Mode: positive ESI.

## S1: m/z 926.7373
926.7373 100 C55H101NNaO8+ (precursor)
629.4761 33
575.5009 30
599.5003 15
891.7014 13
909.7081 10 C55H98NaO8+ (loss of NH3)
635.4672 6
873.6833 5
293.2106 4
627.4595 4 C37H64NaO6+
611.4634 4 C37H64NaO5+
631.4860 3 C37H68NaO6+
573.4808 3 C35H66NaO4+
549.4835 2
Composition C55H101NNaO8+; not identified further. This ion alone may not settle the call. Confidence 0.92. RT = 512 s

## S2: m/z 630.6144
630.6140 100 C42H80NO2+ (precursor)
264.2673 29 C18H34N+
262.2528 11 C18H32N+
612.6059 9 C42H78NO+ (loss of H2O)
282.2798 5 C18H36NO+
252.2693 2 C17H34N+
250.2547 2 C17H32N+
600.6156 1
280.2620 1
613.4470 1
600.5990 1
[M+H-H2O]+ of Cer 42:2;O2, C42H81NO3 (rule-based lipid annotation). Sum composition; the individual chains are not resolved. RT = 620 s

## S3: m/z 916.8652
916.8613 100 C59H114NO5+ (precursor)
619.5991 54 C41H79O3+
617.5834 22 C41H77O3+
643.5999 15 C43H79O3+
529.4609 15
899.8315 13
589.5535 12 C39H73O3+
473.4001 9 C31H53O3+
601.5094 8
615.5615 5
629.5330 5
899.8815 5
631.5471 4
913.8025 4
C59H114NO5+; most likely C59H110O5 as [M+NH4]+. No structure assigned. Confidence 0.92. RT = 678 s

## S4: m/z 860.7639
860.7633 100 C54H102NO6+ (precursor)
563.4996 35 C36H67O4+
561.4843 28 C36H65O4+
601.5154 28 C39H69O4+
587.4997 17 C38H67O4+
575.5003 15 C37H67O4+
843.7361 7
603.5298 5 C39H71O4+
589.5120 4
573.4859 4 C37H65O4+
577.5154 3 C37H69O4+
565.5160 2 C36H69O4+
559.4688 1
263.2358 1
Composition C54H102NO6+; not identified further. Likely class: Glycerolipids. Confidence 1.00. RT = 621 s

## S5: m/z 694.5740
694.5730 100 C45H76NO4+ (precursor)
369.3508 38 C27H45+
579.5340 29 C37H71O4+
326.2282 4
659.5264 3
692.3452 2
677.5369 2
147.1162 2 C11H15+
383.3234 2
630.6016 2
370.3493 2 C26H44N+
309.2006 2
165.1622 1
308.2249 1
C45H76NO4+; most likely C45H72O4 as [M+NH4]+. No structure assigned. Likely class: Steroids and steroid derivatives. Confidence 0.91. RT = 492 s

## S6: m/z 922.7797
922.7757 100 C59H104NO6+ (precursor)
601.5143 44 C39H69O4+
905.7515 31
575.4993 27 C37H67O4+
625.5148 26 C41H69O4+
649.5141 21 C43H69O4+
623.4988 19 C41H67O4+
603.5291 13
313.2561 4
339.2878 4 C21H39O3+
337.2722 3 C21H37O3+
287.2352 3 C20H31O+
887.7363 3
919.8130 3
Level 4: C59H104NO6+. RT = 613 s

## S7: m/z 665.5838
369.3496 100 C27H45+
665.5833 31 C45H77O3+ (precursor)
297.2411 12 C18H33O3+
279.2299 6 C18H31O2+
648.6793 6
383.3298 5 C27H43O+
367.3368 4
161.1355 3
[M+H]+ of CE 18:2;O, C45H76O3. Confidence 0.95. RT = 595 s

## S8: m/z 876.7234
876.7158 100
603.4587 29 C37H63O6+
605.4750 21 C37H65O6+
549.4863 21 C35H65O4+
631.4899 9 C39H67O6+
859.6938 8
293.2112 8 C18H29O3+
577.4429 6 C35H61O6+
841.6844 6
789.6140 1
577.5125 1
369.3528 1 C27H45+
859.5386 1
195.0344 1
Level 4: C53H98NO8+. RT = 522 s

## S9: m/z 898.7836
898.7747 100
601.5125 91
599.4977 75
881.7507 58
603.5280 17
575.4991 16 C37H67O4+
625.5132 16
863.7399 7
895.8873 5
263.2361 4 C18H31O+
339.2880 3
337.2722 3
Level 4: C57H104NO6+. RT = 618 s

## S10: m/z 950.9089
950.9045 100 C60H120NO6+ (precursor)
677.6395 32 C44H85O4+
649.6069 14
565.5174 11 C36H69O4+
579.5322 9 C37H71O4+
663.6215 9
691.6525 7
551.5006 7 C35H67O4+
537.4840 4 C34H65O4+
593.5498 2 C38H73O4+
607.5630 1
621.5845 1
705.6617 1
879.7559 1
Composition C60H120NO6+; not identified further. Confidence 0.99. RT = 706 s

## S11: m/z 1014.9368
1014.9334 100 C65H124NO6+ (precursor)
717.6701 16 C47H89O4+
715.6536 13
603.5306 12 C39H71O4+
687.6220 11
713.6384 9 C47H85O4+
629.5447 7
631.5610 6 C41H75O4+
997.9025 4
685.6080 2 C45H81O4+
601.5153 2 C39H69O4+
741.6684 2 C48H87NO4+•
659.5929 1 C43H79O4+
575.4991 1 C37H67O4+
Composition C65H124NO6+; not identified further. Confidence 0.99. RT = 699 s

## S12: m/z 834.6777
834.6803 100 C48H93NNaO8+ (precursor)
776.6123 42
184.0722 5
369.3536 4 C27H45+
799.6594 4
603.5147 2 C35H71O7+
774.5595 2
817.6815 2
59.0637 2
774.5841 2
493.3837 2
533.3677 1
817.5286 1
816.5714 1
[M+Na]+ of HexCer 42:1;O2, C48H93NO8. This ion alone may not settle the call. Confidence 0.92. RT = 509 s

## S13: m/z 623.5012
623.5019 100 C41H67O4+ (precursor)
241.0868 86 C15H13O3+
297.1500 69 C19H21O3+
567.4435 65 C37H59O4+ (loss of C4H8)
353.2104 62 C23H29O3+
199.0754 52 C13H11O2+
511.3721 30
255.1371 25 C17H19O2+
606.5862 10
385.3424 8
311.2063 7
606.6302 6
239.2374 6 C16H31O+
367.3302 5
Composition C41H67O4+; not identified further. Confidence 0.93. RT = 579 s

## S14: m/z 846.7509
846.7450 100 C53H100NO6+ (precursor)
573.4836 92 C37H65O4+
549.4835 89 C35H65O4+
575.4988 87 C37H67O4+
547.4688 45 C35H63O4+
601.5153 43 C39H69O4+
829.7208 21
263.2359 5 C18H31O+
577.5144 4 C37H69O4+
844.0226 4
811.7100 3
Level 4: C53H100NO6+. RT = 610 s

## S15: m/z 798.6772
780.6661 100 C47H90NO7+ (loss of H2O)
798.6657 87
391.2816 65 C24H39O4+
618.6130 44 C45H78+•
264.2690 19 C18H34N+
465.3569 17
600.6060 15 C41H78NO+
149.0237 13 C8H5O3+
636.6208 12 C45H80O+•
369.3460 5
279.1606 5 C16H23O4+
602.6132 5
780.5530 5
604.5387 4
C47H92NO8+; most likely C47H91NO8 as [M+H]+. No structure assigned. Likely class: Sphingolipids. Confidence 0.92. RT = 493 s

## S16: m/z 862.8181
862.8173 100 C55H108NO5+ (precursor)
565.5515 79 C37H73O3+
563.5385 58 C37H71O3+
589.5522 37 C39H73O3+
561.5216 30 C37H69O3+
845.7883 17
603.5320 15
575.5015 6
577.5175 5 C37H69O4+
535.5048 4 C35H67O3+
591.5767 4
Composition C55H108NO5+; not identified further. Confidence 1.00. RT = 659 s

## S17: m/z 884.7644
884.7639 100 C56H102NO6+ (precursor)
587.4989 13 C38H67O4+
867.7388 11 C56H99O6+ (loss of NH3)
580.8264 8
563.5003 8 C36H67O4+
599.4985 8 C39H67O4+
589.5151 7 C38H69O4+
866.8254 7
575.4968 6
597.4811 5
585.4856 5 C38H65O4+
601.5145 4 C39H69O4+
581.8297 4
612.8792 4
Lipid: TG 53:5 (C56H98O6, [M+NH4]+). Sum composition; the individual chains are not resolved. RT = 613 s

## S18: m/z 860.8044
860.7961 100 C55H106NO5+ (precursor)
563.5369 65 C37H71O3+
561.5201 32 C37H69O3+
587.5362 19 C39H71O3+
843.7730 17
601.5164 11
565.5527 7 C37H73O3+
559.5052 6 C37H67O3+
575.4998 5 C37H67O4+
603.5323 3 C39H71O4+
589.5493 3
800.5873 3
The ion is best explained as C55H106NO5+. RT = 650 s

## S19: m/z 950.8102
950.8126 100 C61H108NO6+ (precursor)
629.5467 14 C41H73O4+
933.7820 11
603.5314 9 C39H71O4+
651.5285 9
653.5457 5 C43H73O4+
623.4973 4
601.5181 2 C39H69O4+
649.5139 2 C43H69O4+
631.5640 2 C41H75O4+
577.5175 1 C37H69O4+
337.2733 1 C21H37O3+
677.5437 1
287.2338 1
Composition C61H108NO6+; not identified further. Confidence 1.00. RT = 626 s

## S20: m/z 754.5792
369.3503 100 C27H45+
754.5810 69 C43H80NO9+ (precursor)
719.5370 54
737.5504 8 C43H77O9+ (loss of NH3)
351.1992 8 C16H31O8+
401.3240 6 C23H45O5+
701.5212 6
161.1334 4
147.1171 3
Formula C43H79NO9 ([M+H]+), rings plus double bonds: 5. No structure assigned. RT = 503 s

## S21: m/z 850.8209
850.8148 100 C54H108NO5+ (precursor)
551.5369 90 C36H71O3+
577.5522 88 C38H73O3+
833.7957 21 C54H105O5+ (loss of NH3)
563.5359 19 C37H71O3+
591.5710 10 C39H75O3+
549.5217 7 C36H69O3+
579.5637 6
591.5338 6
815.6546 6
523.5024 5
565.5497 4
799.6377 3
817.6326 3
Ion formula probably C54H108NO5+. RT = 664 s

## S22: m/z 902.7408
902.7409 100 C55H100NO8+ (precursor)
867.7313 33 C55H97NO6+•
575.5015 11 C37H67O4+
629.4768 8 C39H65O6+
885.7116 6 C55H97O8+ (loss of NH3)
605.4706 5
589.5163 3 C38H69O4+
771.6015 3
597.4846 2 C39H65O4+
611.4604 2
587.4980 2
587.4719 2
599.5003 2 C39H67O4+
275.1989 1 C18H27O2+
Composition C55H100NO8+; not identified further. Likely class: Glycerolipids. Confidence 0.99. RT = 550 s

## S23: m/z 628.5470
628.5453 100 C37H74NO6+ (precursor)
411.3445 49 C25H47O4+
467.4080 32 C29H55O4+
383.3125 31 C23H43O4+
439.3778 20 C27H51O4+
593.5403 11
495.4410 3 C31H59O4+
355.0663 3
223.0656 3
355.2670 3
183.1753 2 C12H23O+
127.1117 2
369.3450 2
Composition C37H74NO6+; not identified further. Likely class: Glycerolipids. Confidence 1.00. RT = 497 s

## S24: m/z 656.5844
656.5770 100 C39H78NO6+ (precursor)
383.3162 49 C23H43O4+
551.4998 33 C35H67O4+
439.3740 26
411.3526 13
495.4445 12 C31H59O4+
523.4651 11
369.3003 6 C22H41O4+
355.2821 6 C21H39O4+
591.3795 4
467.4091 4 C29H55O4+
239.2396 3
591.3632 2
369.3466 2
C39H78NO6+; most likely C39H74O6 as [M+NH4]+. No structure assigned. Confidence 0.92. RT = 528 s

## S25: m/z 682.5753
369.3504 100 C27H45+
682.5723 38 C44H76NO4+ (precursor)
665.4521 13
261.1837 10 C17H25O2+
647.5444 10 C44H71O3+ (loss of H2O + NH3)
279.1931 6
367.3349 6 C27H43+
647.5228 6
147.1148 5
497.2787 4
161.1305 4
609.3821 4
175.1485 4
553.3357 4
C44H76NO4+; most likely C44H72O4 as [M+NH4]+. No structure assigned. Confidence 0.95. RT = 490 s

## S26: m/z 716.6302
369.3502 100 C27H45+
716.6293 47 C49H82NO2+ (precursor)
395.3654 19 C29H47+
397.3768 6
243.2155 4
699.6080 4
161.1320 3
Fragments are those of a cholesteryl ester. Mass fits CE 22:5, C49H78O2, as [M+NH4]+. RT = 643 s

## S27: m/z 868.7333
868.7327 100 C55H98NO6+ (precursor)
573.4834 19 C37H65O4+
571.4684 17 C37H63O4+
851.7026 14
597.4830 12 C39H65O4+
599.4976 5
575.4964 4
595.4678 3 C39H63O4+
569.4506 2
261.2207 1 C18H29O+
833.7029 1 C55H93O5+ (loss of H2O + NH3)
337.2754 1 C21H37O3+
311.2562 1 C19H35O3+
601.5087 1
Composition C55H98NO6+; not identified further. Likely class: Glycerolipids. Confidence 1.00. RT = 591 s

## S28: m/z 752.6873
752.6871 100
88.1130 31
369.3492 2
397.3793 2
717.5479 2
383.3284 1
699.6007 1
Unknown. RT = 553 s

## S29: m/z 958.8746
958.8705 100 C61H116NO6+ (precursor)
661.6082 35 C43H81O4+
685.6084 26 C45H81O4+
575.4998 26 C37H67O4+
659.5914 13
631.5605 9
941.8435 8
601.5137 7
603.5308 6 C39H71O4+
657.5757 6
629.5435 4
687.6227 3
573.4836 1
Formula only (level 4): ion C61H116NO6+; adduct uncertain. RT = 668 s

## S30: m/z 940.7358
940.7379 100 C61H98NO6+ (precursor)
923.7590 21
621.4841 18 C41H65O4+
905.7540 8
579.5343 4 C37H71O4+
613.4810 4 C39H65O5+
577.5163 3 C37H69O4+
643.5300 3 C41H71O5+
629.5490 3 C41H73O4+
641.5115 2 C41H69O5+
337.2738 2 C21H37O3+
603.5316 2 C39H71O4+
639.4885 2
627.5268 2
Lipid: TG 58:12 (C61H94O6, [M+NH4]+). RT = 578 s

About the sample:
Source: Rattus norvegicus
Method: reversed phase LC-QTOF
Feeding state: Fast
Material: plasma
Genotype: low capacity runner
Time: 52 weeks of diet
Treatment: caloric restriction 40%
Project: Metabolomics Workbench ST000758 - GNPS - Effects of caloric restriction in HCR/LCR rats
